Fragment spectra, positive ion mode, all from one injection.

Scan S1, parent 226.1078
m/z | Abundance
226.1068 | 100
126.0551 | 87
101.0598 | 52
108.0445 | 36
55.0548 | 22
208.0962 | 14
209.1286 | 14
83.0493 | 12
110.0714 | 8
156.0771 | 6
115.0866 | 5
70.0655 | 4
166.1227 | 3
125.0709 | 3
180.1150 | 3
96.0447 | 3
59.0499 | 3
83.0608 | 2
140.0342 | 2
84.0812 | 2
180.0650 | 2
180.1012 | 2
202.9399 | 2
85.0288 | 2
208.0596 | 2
C11H16NO4+; most likely C11H15NO4 as [M+H]+. No structure assigned. Eluted at 0.4 min.
Peaks: 55.0548: C4H7+ | 70.0655: C4H8N+ | 83.0493: C5H7O+ | 101.0598: C5H9O2+ | 108.0445: C6H6NO+ | 126.0551: C6H8NO2+ | 208.0962: C11H14NO3+ | 226.1068: precursor

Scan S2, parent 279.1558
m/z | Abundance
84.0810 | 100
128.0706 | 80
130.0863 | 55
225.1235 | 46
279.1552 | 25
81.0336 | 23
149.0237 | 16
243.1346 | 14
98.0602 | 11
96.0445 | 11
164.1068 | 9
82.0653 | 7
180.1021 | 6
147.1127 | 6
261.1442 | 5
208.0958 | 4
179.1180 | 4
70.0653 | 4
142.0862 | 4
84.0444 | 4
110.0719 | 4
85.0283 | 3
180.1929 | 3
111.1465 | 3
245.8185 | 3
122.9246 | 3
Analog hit: fructosyl-lysine | NC(CCCCNCC(=O)C(O)C(O)C(O)CO)C(=O)O | [M+H]+ | delta -30.0106 | -CH2O. Formula C11H22N2O6, [M+H]+. The link is tentative. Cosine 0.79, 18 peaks. Eluted at 0.2 min.
Peaks: 70.0653: C4H8N+ | 81.0336: C5H5O+ | 82.0653: C5H8N+ | 84.0810: C5H10N+ | 85.0283: C4H5O2+ | 96.0445: C5H6NO+ | 98.0602: C5H8NO+ | 128.0706: C6H10NO2+ | 130.0863: C6H12NO2+ | 142.0862: C7H12NO2+ | 147.1127: C6H15N2O2+ | 164.1068: C10H14NO+ | 179.1180: C10H15N2O+ | 180.1021: C10H14NO2+ | 225.1235: C11H17N2O3+ | 243.1346: C11H19N2O4+ | 261.1442: C11H21N2O5+ | 279.1552: precursor

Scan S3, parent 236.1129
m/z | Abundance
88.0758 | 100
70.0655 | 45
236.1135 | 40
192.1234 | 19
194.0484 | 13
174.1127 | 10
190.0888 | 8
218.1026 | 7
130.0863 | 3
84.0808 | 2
Ion formula C9H18NO6+; adduct and structure open. Eluted at 0.4 min.
Peaks: 70.0655: C4H8N+ | 88.0758: C4H10NO+ | 174.1127: C8H16NO3+ | 192.1234: C8H18NO4+ | 218.1026: C9H16NO5+ | 236.1135: precursor

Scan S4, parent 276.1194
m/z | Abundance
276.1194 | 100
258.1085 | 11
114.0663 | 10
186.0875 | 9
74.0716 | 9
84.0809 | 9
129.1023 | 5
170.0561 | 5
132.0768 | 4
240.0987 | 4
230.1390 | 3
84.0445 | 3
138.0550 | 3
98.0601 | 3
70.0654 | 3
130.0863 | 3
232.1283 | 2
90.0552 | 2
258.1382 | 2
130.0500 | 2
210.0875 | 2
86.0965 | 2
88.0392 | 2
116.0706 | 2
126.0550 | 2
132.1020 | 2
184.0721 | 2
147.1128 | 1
Tentative composition C10H18N3O6+. Class: Carboxylic acids and derivatives. Eluted at 0.3 min.
Peaks: 70.0654: C4H8N+ | 84.0445: C4H6NO+ | 84.0809: C5H10N+ | 86.0965: C5H12N+ | 88.0392: C3H6NO2+ | 90.0552: C3H8NO2+ | 98.0601: C5H8NO+ | 114.0663: C4H8N3O+ | 126.0550: C6H8NO2+ | 129.1023: C6H13N2O+ | 130.0500: C5H8NO3+ | 130.0863: C6H12NO2+ | 132.0768: C4H10N3O2+ | 132.1020: C6H14NO2+ | 138.0550: C7H8NO2+ | 147.1128: C6H15N2O2+ | 170.0561: C6H8N3O3+ | 184.0721: C7H10N3O3+ | 186.0875: C7H12N3O3+ | 210.0875: C9H12N3O3+ | 240.0987: C10H14N3O4+ | 258.1085: C10H16N3O5+ | 276.1194: precursor

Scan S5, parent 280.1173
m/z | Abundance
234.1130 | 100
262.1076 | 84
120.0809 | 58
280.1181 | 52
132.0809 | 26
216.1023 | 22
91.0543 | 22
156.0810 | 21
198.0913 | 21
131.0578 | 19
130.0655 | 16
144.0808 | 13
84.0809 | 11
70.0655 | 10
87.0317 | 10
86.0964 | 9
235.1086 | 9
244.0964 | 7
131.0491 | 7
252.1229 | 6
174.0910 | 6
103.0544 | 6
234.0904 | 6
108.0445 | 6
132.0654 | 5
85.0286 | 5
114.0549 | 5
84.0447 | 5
Ion formula C14H18NO5+; adduct and structure open. Class: Carboxylic acids and derivatives. Eluted at 0.5 min.
Peaks: 70.0655: C4H8N+ | 84.0447: C4H6NO+ | 84.0809: C5H10N+ | 85.0286: C4H5O2+ | 86.0964: C5H12N+ | 91.0543: C7H7+ | 103.0544: C8H7+ | 108.0445: C6H6NO+ | 114.0549: C5H8NO2+ | 120.0809: C8H10N+ | 130.0655: C9H8N+ | 131.0491: C9H7O+ | 132.0654: C5H10NO3+ | 132.0809: C9H10N+ | 144.0808: C10H10N+ | 156.0810: C11H10N+ | 174.0910: C11H12NO+ | 198.0913: C13H12NO+ | 216.1023: C13H14NO2+ | 234.1130: C13H16NO3+ | 244.0964: C14H14NO3+ | 252.1229: C13H18NO4+ | 262.1076: C14H16NO4+ | 280.1181: precursor

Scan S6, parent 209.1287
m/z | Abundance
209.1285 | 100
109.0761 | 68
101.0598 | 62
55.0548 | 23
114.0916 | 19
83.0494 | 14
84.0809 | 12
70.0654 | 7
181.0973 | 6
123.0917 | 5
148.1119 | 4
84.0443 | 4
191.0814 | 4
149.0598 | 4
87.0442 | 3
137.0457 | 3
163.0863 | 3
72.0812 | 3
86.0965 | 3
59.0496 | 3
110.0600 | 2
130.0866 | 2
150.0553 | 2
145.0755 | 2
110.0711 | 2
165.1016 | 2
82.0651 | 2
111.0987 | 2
Ion formula C11H17N2O2+; adduct and structure open. Eluted at 0.4 min.
Peaks: 55.0548: C4H7+ | 70.0654: C4H8N+ | 83.0494: C5H7O+ | 84.0443: C4H6NO+ | 84.0809: C5H10N+ | 87.0442: C4H7O2+ | 101.0598: C5H9O2+ | 109.0761: C6H9N2+ | 114.0916: C6H12NO+ | 123.0917: C7H11N2+ | 148.1119: C10H14N+ | 149.0598: C9H9O2+ | 163.0863: C9H11N2O+ | 181.0973: C9H13N2O2+ | 209.1285: precursor

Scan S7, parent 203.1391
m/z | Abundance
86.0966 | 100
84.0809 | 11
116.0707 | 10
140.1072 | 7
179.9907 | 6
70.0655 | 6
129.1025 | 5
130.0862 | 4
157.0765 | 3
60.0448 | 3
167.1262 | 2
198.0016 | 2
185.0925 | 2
C9H19N2O3+; most likely C9H18N2O3 as [M+H]+. No structure assigned. Class: Carboxylic acids and derivatives. Eluted at 0.4 min.
Peaks: 70.0655: C4H8N+ | 84.0809: C5H10N+ | 86.0966: C5H12N+ | 116.0707: C5H10NO2+ | 129.1025: C6H13N2O+ | 140.1072: C8H14NO+
Chance of each structure for C9H18N2O3 [M+H]+: Ala-Ile, CCC(C)C(NC(=O)C(C)N)C(=O)O (22%) | Ala-Leu, CC(C)CC(NC(=O)C(C)N)C(=O)O (4%) | none of these (74%)

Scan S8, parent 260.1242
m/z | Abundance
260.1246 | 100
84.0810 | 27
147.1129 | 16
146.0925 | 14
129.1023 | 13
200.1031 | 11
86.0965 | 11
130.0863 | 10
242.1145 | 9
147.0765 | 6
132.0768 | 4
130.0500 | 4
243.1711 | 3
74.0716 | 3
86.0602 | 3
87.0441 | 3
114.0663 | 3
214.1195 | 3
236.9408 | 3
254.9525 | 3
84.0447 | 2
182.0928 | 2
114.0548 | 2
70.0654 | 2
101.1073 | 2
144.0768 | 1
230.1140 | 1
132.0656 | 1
C10H18N3O5+; most likely C10H17N3O5 as [M+H]+. No structure assigned. Class: Carboxylic acids and derivatives. Eluted at 0.3 min.
Peaks: 70.0654: C4H8N+ | 84.0447: C4H6NO+ | 84.0810: C5H10N+ | 86.0602: C4H8NO+ | 86.0965: C5H12N+ | 87.0441: C4H7O2+ | 101.1073: C5H13N2+ | 114.0548: C5H8NO2+ | 114.0663: C4H8N3O+ | 129.1023: C6H13N2O+ | 130.0500: C5H8NO3+ | 130.0863: C6H12NO2+ | 132.0656: C5H10NO3+ | 132.0768: C4H10N3O2+ | 144.0768: C5H10N3O2+ | 146.0925: C5H12N3O2+ | 147.0765: C5H11N2O3+ | 147.1129: C6H15N2O2+ | 182.0928: C8H12N3O2+ | 200.1031: C8H14N3O3+ | 214.1195: C9H16N3O3+ | 230.1140: C9H16N3O4+ | 242.1145: C10H16N3O4+ | 260.1246: precursor

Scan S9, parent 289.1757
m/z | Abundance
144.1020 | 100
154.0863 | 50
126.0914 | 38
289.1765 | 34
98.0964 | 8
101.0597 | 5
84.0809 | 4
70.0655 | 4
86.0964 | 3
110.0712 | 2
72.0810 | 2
C13H25N2O5+; most likely C13H24N2O5 as [M+H]+. No structure assigned. Class: Carboxylic acids and derivatives. Eluted at 0.5 min.
Peaks: 70.0655: C4H8N+ | 84.0809: C5H10N+ | 98.0964: C6H12N+ | 101.0597: C5H9O2+ | 126.0914: C7H12NO+ | 144.1020: C7H14NO2+ | 154.0863: C8H12NO2+ | 289.1765: precursor

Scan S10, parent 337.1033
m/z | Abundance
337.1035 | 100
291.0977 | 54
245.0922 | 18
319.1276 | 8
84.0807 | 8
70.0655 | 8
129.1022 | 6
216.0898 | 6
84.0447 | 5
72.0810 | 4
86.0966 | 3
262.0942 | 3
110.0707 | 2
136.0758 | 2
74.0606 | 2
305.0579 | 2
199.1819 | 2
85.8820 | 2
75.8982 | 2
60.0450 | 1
Tentative composition C15H17N2O7+. Eluted at 0.5 min.
Peaks: 70.0655: C4H8N+ | 72.0810: C4H10N+ | 84.0447: C4H6NO+ | 84.0807: C5H10N+ | 86.0966: C5H12N+ | 216.0898: C12H12N2O2+• | 245.0922: C13H13N2O3+ | 291.0977: C14H15N2O5+ | 337.1035: precursor

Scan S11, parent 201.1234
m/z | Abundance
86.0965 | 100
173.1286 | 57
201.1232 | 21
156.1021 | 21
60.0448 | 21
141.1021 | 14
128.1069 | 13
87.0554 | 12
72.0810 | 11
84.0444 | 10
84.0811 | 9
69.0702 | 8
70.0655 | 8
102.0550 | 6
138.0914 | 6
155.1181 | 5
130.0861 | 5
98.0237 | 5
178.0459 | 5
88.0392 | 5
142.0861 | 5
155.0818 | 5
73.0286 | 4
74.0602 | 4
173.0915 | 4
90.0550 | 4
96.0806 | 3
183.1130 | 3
Ion formula C9H17N2O3+; adduct and structure open. Class: Carboxylic acids and derivatives. Eluted at 0.5 min.
Peaks: 60.0448: C2H6NO+ | 69.0702: C5H9+ | 70.0655: C4H8N+ | 72.0810: C4H10N+ | 73.0286: C3H5O2+ | 84.0444: C4H6NO+ | 84.0811: C5H10N+ | 86.0965: C5H12N+ | 87.0554: C3H7N2O+ | 88.0392: C3H6NO2+ | 98.0237: C4H4NO2+ | 102.0550: C4H8NO2+ | 128.1069: C7H14NO+ | 130.0861: C6H12NO2+ | 138.0914: C8H12NO+ | 141.1021: C7H13N2O+ | 142.0861: C7H12NO2+ | 155.0818: C7H11N2O2+ | 155.1181: C8H15N2O+ | 156.1021: C8H14NO2+ | 173.1286: C8H17N2O2+ | 201.1232: precursor

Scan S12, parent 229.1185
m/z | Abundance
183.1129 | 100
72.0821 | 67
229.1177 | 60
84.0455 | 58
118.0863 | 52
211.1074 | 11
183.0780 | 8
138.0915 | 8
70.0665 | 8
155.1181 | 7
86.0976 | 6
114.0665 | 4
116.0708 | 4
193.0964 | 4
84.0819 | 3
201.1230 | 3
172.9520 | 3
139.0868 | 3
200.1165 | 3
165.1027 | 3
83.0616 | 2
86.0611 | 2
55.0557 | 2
Ion formula C10H17N2O4+; adduct and structure open. Class: Carboxylic acids and derivatives. Eluted at 0.4 min.
Peaks: 116.0708: C5H10NO2+ | 118.0863: C5H12NO2+ | 138.0915: C8H12NO+ | 155.1181: C8H15N2O+ | 183.1129: C9H15N2O2+ | 211.1074: C10H15N2O3+ | 229.1177: precursor
Chance of each structure for C10H16N2O4 [M+H]+: Pyroglutamylvaline, CC(C)C(NC(=O)C1CCC(=O)N1)C(=O)O (29%) | 3-(3,6-dioxo-5-propan-2-ylpiperazin-2-yl)propanoic acid, CC(C)C1NC(=O)C(CCC(=O)O)NC1=O (7%) | none of these (64%)

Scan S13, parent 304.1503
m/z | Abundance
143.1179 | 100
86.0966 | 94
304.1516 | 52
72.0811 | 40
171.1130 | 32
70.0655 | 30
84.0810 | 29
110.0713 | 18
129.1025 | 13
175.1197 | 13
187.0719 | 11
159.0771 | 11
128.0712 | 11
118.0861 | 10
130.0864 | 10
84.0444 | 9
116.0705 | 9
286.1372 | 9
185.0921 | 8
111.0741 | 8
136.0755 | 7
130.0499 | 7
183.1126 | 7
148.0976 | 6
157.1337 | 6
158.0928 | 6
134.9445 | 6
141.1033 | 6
C12H22N3O6+; most likely C12H21N3O6 as [M+H]+. No structure assigned. Eluted at 0.5 min.
Peaks: 70.0655: C4H8N+ | 72.0811: C4H10N+ | 84.0444: C4H6NO+ | 84.0810: C5H10N+ | 86.0966: C5H12N+ | 110.0713: C5H8N3+ | 116.0705: C5H10NO2+ | 118.0861: C5H12NO2+ | 128.0712: C6H10NO2+ | 129.1025: C6H13N2O+ | 130.0499: C5H8NO3+ | 130.0864: C6H12NO2+ | 136.0755: C8H10NO+ | 141.1033: C7H13N2O+ | 143.1179: C7H15N2O+ | 148.0976: C6H14NO3+ | 157.1337: C8H17N2O+ | 158.0928: C6H12N3O2+ | 159.0771: C6H11N2O3+ | 171.1130: C8H15N2O2+ | 183.1126: C9H15N2O2+ | 185.0921: C8H13N2O3+ | 187.0719: C7H11N2O4+ | 304.1516: precursor
Chance of each structure for C12H21N3O6 [M+H]+: Gly-Ile-Asp, CCC(C)C(NC(=O)CN)C(=O)NC(CC(=O)O)C(=O)O (9%) | Gly-Leu-Asp, CC(C)CC(NC(=O)CN)C(=O)NC(CC(=O)O)C(=O)O (4%) | none of these (87%)

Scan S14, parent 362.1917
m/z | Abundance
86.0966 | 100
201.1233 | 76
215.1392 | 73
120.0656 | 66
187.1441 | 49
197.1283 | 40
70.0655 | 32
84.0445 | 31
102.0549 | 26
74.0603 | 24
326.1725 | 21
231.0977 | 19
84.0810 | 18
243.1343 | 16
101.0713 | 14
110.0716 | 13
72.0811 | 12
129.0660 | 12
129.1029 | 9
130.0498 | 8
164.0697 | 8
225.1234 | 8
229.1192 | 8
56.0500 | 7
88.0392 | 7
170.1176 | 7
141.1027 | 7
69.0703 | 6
C15H28N3O7+; most likely C15H27N3O7 as [M+H]+. No structure assigned. Class: Polypeptides. Eluted at 0.5 min.
Peaks: 56.0500: C3H6N+ | 69.0703: C5H9+ | 70.0655: C4H8N+ | 72.0811: C4H10N+ | 74.0603: C3H8NO+ | 84.0445: C4H6NO+ | 84.0810: C5H10N+ | 86.0966: C5H12N+ | 88.0392: C3H6NO2+ | 101.0713: C4H9N2O+ | 102.0549: C4H8NO2+ | 110.0716: C5H8N3+ | 120.0656: C4H10NO3+ | 129.0660: C5H9N2O2+ | 129.1029: C6H13N2O+ | 130.0498: C5H8NO3+ | 141.1027: C7H13N2O+ | 164.0697: C9H10NO2+ | 170.1176: C9H16NO2+ | 187.1441: C9H19N2O2+ | 197.1283: C10H17N2O2+ | 201.1233: C9H17N2O3+ | 215.1392: C10H19N2O3+ | 225.1234: C11H17N2O3+ | 229.1192: C10H17N2O4+ | 231.0977: C9H15N2O5+ | 243.1343: C11H19N2O4+ | 326.1725: C15H24N3O5+
Chance of each structure for C15H27N3O7 [M+H]+: Ile-Glu-Thr, CCC(C)C(N)C(=O)NC(CCC(=O)O)C(=O)NC(C(=O)O)C(C)O (25%) | Leu-Glu-Thr, CC(C)CC(N)C(=O)NC(CCC(=O)O)C(=O)NC(C(=O)O)C(C)O (5%) | none of these (70%)

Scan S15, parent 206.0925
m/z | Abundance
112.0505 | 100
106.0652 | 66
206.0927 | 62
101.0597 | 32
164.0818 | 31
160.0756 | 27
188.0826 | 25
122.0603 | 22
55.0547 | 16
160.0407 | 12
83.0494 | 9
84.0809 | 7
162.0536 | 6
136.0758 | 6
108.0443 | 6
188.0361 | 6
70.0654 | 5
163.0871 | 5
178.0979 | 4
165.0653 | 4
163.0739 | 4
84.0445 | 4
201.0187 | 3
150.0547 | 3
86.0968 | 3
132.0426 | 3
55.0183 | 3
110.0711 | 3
Ion formula C10H12N3O2+; adduct and structure open. Eluted at 0.5 min.
Peaks: 55.0547: C4H7+ | 70.0654: C4H8N+ | 83.0494: C5H7O+ | 101.0597: C5H9O2+ | 106.0652: C7H8N+ | 108.0443: C6H6NO+ | 112.0505: C4H6N3O+ | 122.0603: C7H8NO+ | 136.0758: C8H10NO+ | 163.0871: C9H11N2O+ | 164.0818: C8H10N3O+ | 178.0979: C9H12N3O+ | 188.0826: C10H10N3O+ | 206.0927: precursor
Chance of each structure for C10H11N3O2 [M+H]+: C#CCCCC(=O)Nc1cc[nH]c(=O)n1 (in silico) (12%) | none of these (88%)

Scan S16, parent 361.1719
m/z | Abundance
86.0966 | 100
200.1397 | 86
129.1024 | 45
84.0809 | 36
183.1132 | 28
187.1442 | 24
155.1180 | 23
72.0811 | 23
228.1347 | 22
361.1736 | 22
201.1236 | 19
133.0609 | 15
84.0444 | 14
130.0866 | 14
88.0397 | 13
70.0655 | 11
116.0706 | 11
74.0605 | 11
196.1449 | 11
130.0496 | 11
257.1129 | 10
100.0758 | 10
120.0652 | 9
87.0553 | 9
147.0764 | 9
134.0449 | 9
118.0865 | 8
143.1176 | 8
C14H25N4O7+; most likely C14H24N4O7 as [M+H]+. No structure assigned. Eluted at 0.5 min.
Peaks: 70.0655: C4H8N+ | 72.0811: C4H10N+ | 74.0605: C3H8NO+ | 84.0444: C4H6NO+ | 84.0809: C5H10N+ | 86.0966: C5H12N+ | 87.0553: C3H7N2O+ | 88.0397: C3H6NO2+ | 100.0758: C5H10NO+ | 116.0706: C5H10NO2+ | 118.0865: C5H12NO2+ | 120.0652: C4H10NO3+ | 129.1024: C6H13N2O+ | 130.0496: C5H8NO3+ | 130.0866: C6H12NO2+ | 133.0609: C4H9N2O3+ | 134.0449: C4H8NO4+ | 143.1176: C7H15N2O+ | 147.0764: C5H11N2O3+ | 155.1180: C8H15N2O+ | 183.1132: C9H15N2O2+ | 187.1442: C9H19N2O2+ | 196.1449: C10H18N3O+ | 200.1397: C9H18N3O2+ | 201.1236: C9H17N2O3+ | 228.1347: C10H18N3O3+ | 257.1129: C11H17N2O5+ | 361.1736: precursor

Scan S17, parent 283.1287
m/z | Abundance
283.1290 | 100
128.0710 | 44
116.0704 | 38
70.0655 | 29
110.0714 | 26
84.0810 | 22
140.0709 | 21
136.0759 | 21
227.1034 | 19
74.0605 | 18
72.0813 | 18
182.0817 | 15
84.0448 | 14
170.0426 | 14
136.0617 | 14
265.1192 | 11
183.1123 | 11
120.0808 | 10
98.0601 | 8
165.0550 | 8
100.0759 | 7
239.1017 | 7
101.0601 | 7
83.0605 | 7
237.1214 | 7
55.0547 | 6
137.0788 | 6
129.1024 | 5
C13H19N2O5+; most likely C13H18N2O5 as [M+H]+. No structure assigned. Class: Carboxylic acids and derivatives. Eluted at 0.5 min.
Peaks: 55.0547: C4H7+ | 70.0655: C4H8N+ | 72.0813: C4H10N+ | 74.0605: C3H8NO+ | 83.0605: C4H7N2+ | 84.0448: C4H6NO+ | 84.0810: C5H10N+ | 98.0601: C5H8NO+ | 100.0759: C5H10NO+ | 101.0601: C5H9O2+ | 116.0704: C5H10NO2+ | 120.0808: C8H10N+ | 128.0710: C6H10NO2+ | 129.1024: C6H13N2O+ | 136.0759: C8H10NO+ | 140.0709: C7H10NO2+ | 165.0550: C9H9O3+ | 182.0817: C9H12NO3+ | 183.1123: C9H15N2O2+ | 227.1034: C10H15N2O4+ | 265.1192: C13H17N2O4+ | 283.1290: precursor
Chance of each structure for C13H18N2O5 [M+H]+: Thr-Tyr, CC(O)C(N)C(=O)NC(Cc1ccc(O)cc1)C(=O)O (45%) | none of these (55%)

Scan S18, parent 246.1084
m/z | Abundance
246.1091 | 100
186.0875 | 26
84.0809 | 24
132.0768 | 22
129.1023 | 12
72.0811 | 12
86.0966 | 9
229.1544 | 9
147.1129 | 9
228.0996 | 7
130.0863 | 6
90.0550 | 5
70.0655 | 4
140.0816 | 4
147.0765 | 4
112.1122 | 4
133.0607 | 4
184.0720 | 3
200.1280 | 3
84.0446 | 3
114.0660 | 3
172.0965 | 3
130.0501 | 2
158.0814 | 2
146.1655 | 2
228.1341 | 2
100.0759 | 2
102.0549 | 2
Ion formula C9H16N3O5+; adduct and structure open. Eluted at 0.3 min.
Peaks: 70.0655: C4H8N+ | 72.0811: C4H10N+ | 84.0446: C4H6NO+ | 84.0809: C5H10N+ | 86.0966: C5H12N+ | 90.0550: C3H8NO2+ | 100.0759: C5H10NO+ | 102.0549: C4H8NO2+ | 112.1122: C7H14N+ | 114.0660: C4H8N3O+ | 129.1023: C6H13N2O+ | 130.0501: C5H8NO3+ | 130.0863: C6H12NO2+ | 132.0768: C4H10N3O2+ | 133.0607: C4H9N2O3+ | 140.0816: C6H10N3O+ | 147.0765: C5H11N2O3+ | 147.1129: C6H15N2O2+ | 158.0814: C7H12NO3+ | 172.0965: C8H14NO3+ | 184.0720: C7H10N3O3+ | 186.0875: C7H12N3O3+ | 246.1091: precursor

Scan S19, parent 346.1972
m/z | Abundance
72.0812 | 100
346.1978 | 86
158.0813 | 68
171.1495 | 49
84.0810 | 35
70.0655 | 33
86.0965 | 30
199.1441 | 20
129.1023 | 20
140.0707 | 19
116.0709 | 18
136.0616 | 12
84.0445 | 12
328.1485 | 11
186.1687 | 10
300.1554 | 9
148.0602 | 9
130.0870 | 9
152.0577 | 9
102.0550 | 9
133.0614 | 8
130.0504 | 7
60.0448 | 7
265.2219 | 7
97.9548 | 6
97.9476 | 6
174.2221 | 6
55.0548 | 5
C15H28N3O6+; most likely C15H27N3O6 as [M+H]+. No structure assigned. Eluted at 0.5 min.
Peaks: 55.0548: C4H7+ | 60.0448: C2H6NO+ | 70.0655: C4H8N+ | 72.0812: C4H10N+ | 84.0445: C4H6NO+ | 84.0810: C5H10N+ | 86.0965: C5H12N+ | 102.0550: C4H8NO2+ | 116.0709: C5H10NO2+ | 129.1023: C6H13N2O+ | 130.0504: C5H8NO3+ | 130.0870: C6H12NO2+ | 133.0614: C4H9N2O3+ | 140.0707: C7H10NO2+ | 148.0602: C5H10NO4+ | 158.0813: C7H12NO3+ | 171.1495: C9H19N2O+ | 199.1441: C10H19N2O2+ | 300.1554: C13H22N3O5+ | 346.1978: precursor
Chance of each structure for C15H27N3O6 [M+H]+: Val-Val-Glu, CC(C)C(N)C(=O)NC(C(=O)NC(CCC(=O)O)C(=O)O)C(C)C (13%) | Val-Glu-Val, CC(C)C(N)C(=O)NC(CCC(=O)O)C(=O)NC(C(=O)O)C(C)C (3%) | none of these (84%)

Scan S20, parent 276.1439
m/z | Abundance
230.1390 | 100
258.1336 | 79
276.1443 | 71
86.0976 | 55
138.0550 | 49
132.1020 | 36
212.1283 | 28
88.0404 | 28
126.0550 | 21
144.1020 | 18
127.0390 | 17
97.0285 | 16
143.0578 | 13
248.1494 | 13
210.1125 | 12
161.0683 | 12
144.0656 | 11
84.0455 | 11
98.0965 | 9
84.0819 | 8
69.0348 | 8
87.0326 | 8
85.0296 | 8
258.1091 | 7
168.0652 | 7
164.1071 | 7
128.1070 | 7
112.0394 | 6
Ion formula C12H22NO6+; adduct and structure open. Class: Carboxylic acids and derivatives. Eluted at 0.4 min.
Peaks: 97.0285: C5H5O2+ | 98.0965: C6H12N+ | 112.0394: C5H6NO2+ | 126.0550: C6H8NO2+ | 127.0390: C6H7O3+ | 128.1070: C7H14NO+ | 132.1020: C6H14NO2+ | 138.0550: C7H8NO2+ | 144.0656: C6H10NO3+ | 144.1020: C7H14NO2+ | 164.1071: C10H14NO+ | 210.1125: C11H16NO3+ | 212.1283: C11H18NO3+ | 230.1390: C11H20NO4+ | 248.1494: C11H22NO5+ | 258.1336: C12H20NO5+ | 276.1443: precursor
Chance of each structure for C12H23NO7 [M+H-H2O]+: CC(C)CC(NC(C=O)C(O)C(O)C(O)CO)C(=O)O (25%) | CC(C)CC(NCC(=O)C(O)C(O)C(O)CO)C(=O)O (6%) | none of these (69%)

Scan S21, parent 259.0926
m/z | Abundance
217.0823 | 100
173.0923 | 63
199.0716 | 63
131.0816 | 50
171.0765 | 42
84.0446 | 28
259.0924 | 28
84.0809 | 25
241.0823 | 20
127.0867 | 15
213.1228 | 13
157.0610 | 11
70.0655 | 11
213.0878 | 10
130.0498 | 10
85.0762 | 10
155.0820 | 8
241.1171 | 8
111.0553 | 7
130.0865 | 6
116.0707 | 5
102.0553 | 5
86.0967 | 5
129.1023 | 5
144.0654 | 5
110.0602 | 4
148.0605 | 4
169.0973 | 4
C10H15N2O6+; most likely C10H14N2O6 as [M+H]+. No structure assigned. Eluted at 0.4 min.
Peaks: 70.0655: C4H8N+ | 84.0446: C4H6NO+ | 84.0809: C5H10N+ | 85.0762: C4H9N2+ | 86.0967: C5H12N+ | 102.0553: C4H8NO2+ | 111.0553: C5H7N2O+ | 116.0707: C5H10NO2+ | 127.0867: C6H11N2O+ | 129.1023: C6H13N2O+ | 130.0498: C5H8NO3+ | 130.0865: C6H12NO2+ | 131.0816: C5H11N2O2+ | 144.0654: C6H10NO3+ | 155.0820: C7H11N2O2+ | 157.0610: C6H9N2O3+ | 171.0765: C7H11N2O3+ | 173.0923: C7H13N2O3+ | 199.0716: C8H11N2O4+ | 213.0878: C9H13N2O4+ | 217.0823: C8H13N2O5+ | 241.0823: C10H13N2O5+ | 259.0924: precursor

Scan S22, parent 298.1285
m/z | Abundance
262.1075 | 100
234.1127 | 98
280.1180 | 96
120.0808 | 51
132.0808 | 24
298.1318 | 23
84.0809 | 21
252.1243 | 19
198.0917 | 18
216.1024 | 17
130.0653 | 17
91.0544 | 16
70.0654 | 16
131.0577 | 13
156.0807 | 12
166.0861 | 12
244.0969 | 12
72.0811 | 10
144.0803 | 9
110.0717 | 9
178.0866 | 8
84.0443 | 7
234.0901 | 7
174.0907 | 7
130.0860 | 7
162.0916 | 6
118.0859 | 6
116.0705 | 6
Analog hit: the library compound | O=CC(NC(Cc1ccccc1)C(=O)O)C(O)C(O)C(O)CO | [M+H]+ | delta -30.0106 | -CH2O. Likely C14H19NO6, observed as [M+H]+. Treat the relationship as a lead only. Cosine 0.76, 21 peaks. Eluted at 0.5 min.
Peaks: 91.0544: C7H7+ | 120.0808: C8H10N+ | 130.0653: C9H8N+ | 132.0808: C9H10N+ | 144.0803: C10H10N+ | 156.0807: C11H10N+ | 162.0916: C10H12NO+ | 166.0861: C9H12NO2+ | 174.0907: C11H12NO+ | 178.0866: C10H12NO2+ | 198.0917: C13H12NO+ | 216.1024: C13H14NO2+ | 234.1127: C13H16NO3+ | 244.0969: C14H14NO3+ | 262.1075: C14H16NO4+ | 280.1180: C14H18NO5+ | 298.1318: precursor

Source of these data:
Source: Homo sapiens
Mass spectrometer: Q Exactive
Material: feces
Treatment: Rox diet
Time: day 0 of diet
Clinical group: rheumatoid arthritis
Study: Pilot Data - Human Rheumatoid arthritis
